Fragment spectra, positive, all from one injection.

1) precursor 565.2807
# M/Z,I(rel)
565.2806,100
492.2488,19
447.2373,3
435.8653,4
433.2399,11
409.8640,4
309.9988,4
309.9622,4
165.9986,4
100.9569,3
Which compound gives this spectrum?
Not annotated. Retention 521 s.

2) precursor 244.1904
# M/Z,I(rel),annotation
227.1638,20,C13H23O3+ loss of NH3
226.1797,35,C13H24NO2+ loss of H2O
181.1584,71,C12H21O+ loss of CH5NO2
180.1740,17,
163.1480,100,C12H19+ loss of CH7NO3
121.1012,51,C9H13+
111.0810,18,C7H11O+
107.9671,17,
107.0858,41,C8H11+
97.1015,48,C7H13+
95.0859,44,C7H11+
93.0702,26,C7H9+
83.0860,59,C6H11+
81.0704,66,C6H9+
Best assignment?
Ion formula C13H26NO3+; adduct and structure open. Retention 551 s.

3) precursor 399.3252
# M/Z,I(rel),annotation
399.3260,38,C27H43O2+ (precursor)
381.3153,53,C27H41O+ loss of H2O
241.1604,9,
229.1591,6,C16H21O+
227.1434,11,C16H19O+
215.1438,9,C15H19O+
213.1281,12,C15H17O+
199.0739,7,
191.1064,100,C12H15O2+
175.1114,39,C12H15O+
173.0958,93,C12H13O+
145.1015,8,C11H13+
109.1017,7,C8H13+
83.0861,6,C6H11+
What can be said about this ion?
C27H43O2+; most likely C27H42O2 as [M+H]+. No structure assigned. Likely class: Steroids and steroid derivatives. Retention 565 s.
Structure candidates for C27H42O2 [M+H]+, most likely first: CC(C)CCCC(C)C1CCC2C3=C(CCC21C)C1(C)CCC(O)CC1=CC3=O (44%); CC1=C(C=CC2=CCCC3(C)C2CCC3C(C)CCCC(C)C)CC(O)CC1=O (6%); not listed (50%)

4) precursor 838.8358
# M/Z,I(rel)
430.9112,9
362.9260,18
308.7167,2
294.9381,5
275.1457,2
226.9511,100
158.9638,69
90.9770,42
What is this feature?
No confident match or formula. Retention 607 s.

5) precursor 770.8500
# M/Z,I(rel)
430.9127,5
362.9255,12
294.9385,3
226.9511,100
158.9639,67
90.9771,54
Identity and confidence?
Not annotated. Retention 614 s.

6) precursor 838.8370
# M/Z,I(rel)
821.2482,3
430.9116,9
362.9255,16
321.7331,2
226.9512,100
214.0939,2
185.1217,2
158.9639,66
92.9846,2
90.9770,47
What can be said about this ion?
Unknown. Retention 629 s.

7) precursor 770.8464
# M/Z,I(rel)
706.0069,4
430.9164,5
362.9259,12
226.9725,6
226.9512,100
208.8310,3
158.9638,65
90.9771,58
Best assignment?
Unknown. Retention 662 s.

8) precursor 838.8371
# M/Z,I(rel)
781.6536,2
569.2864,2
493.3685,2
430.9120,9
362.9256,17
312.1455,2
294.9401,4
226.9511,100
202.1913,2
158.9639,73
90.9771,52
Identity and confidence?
No annotation. Retention 751 s.

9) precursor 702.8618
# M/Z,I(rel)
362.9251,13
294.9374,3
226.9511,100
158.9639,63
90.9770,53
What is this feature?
Unassigned. Retention 761 s.

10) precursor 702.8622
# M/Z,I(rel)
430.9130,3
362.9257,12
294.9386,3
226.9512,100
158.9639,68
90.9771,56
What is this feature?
Unknown. Retention 777 s.

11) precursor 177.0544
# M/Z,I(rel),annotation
177.0545,68,C10H9O3+ (precursor)
159.0439,12,C10H7O2+ loss of H2O
149.0596,100,C9H9O2+ loss of CO
145.0282,3,
131.0492,6,C9H7O+ loss of CH2O2
121.0649,28,C8H9O+ loss of C2O2
117.0697,3,
105.0702,19,C8H9+ loss of C2O3
103.0546,7,C8H7+ loss of C2H2O3
95.0496,8,C6H7O+ loss of C4H2O2
93.0703,54,C7H9+ loss of C3O3
91.0547,18,C7H7+ loss of C3H2O3
79.0548,4,
77.0392,3,
Best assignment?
Ion formula C10H9O3+; adduct and structure open. Likely class: Benzofurans. Retention 900 s.

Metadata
Organism or sample type: Stachytarpheta cayennensis
Mass spectrometer: Q Exactive
Extract: methanol-water (4:1)
Method: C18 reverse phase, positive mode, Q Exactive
Latitude and longitude as deposited: 21.65 N, 158.07 W
Material: plant
Dataset: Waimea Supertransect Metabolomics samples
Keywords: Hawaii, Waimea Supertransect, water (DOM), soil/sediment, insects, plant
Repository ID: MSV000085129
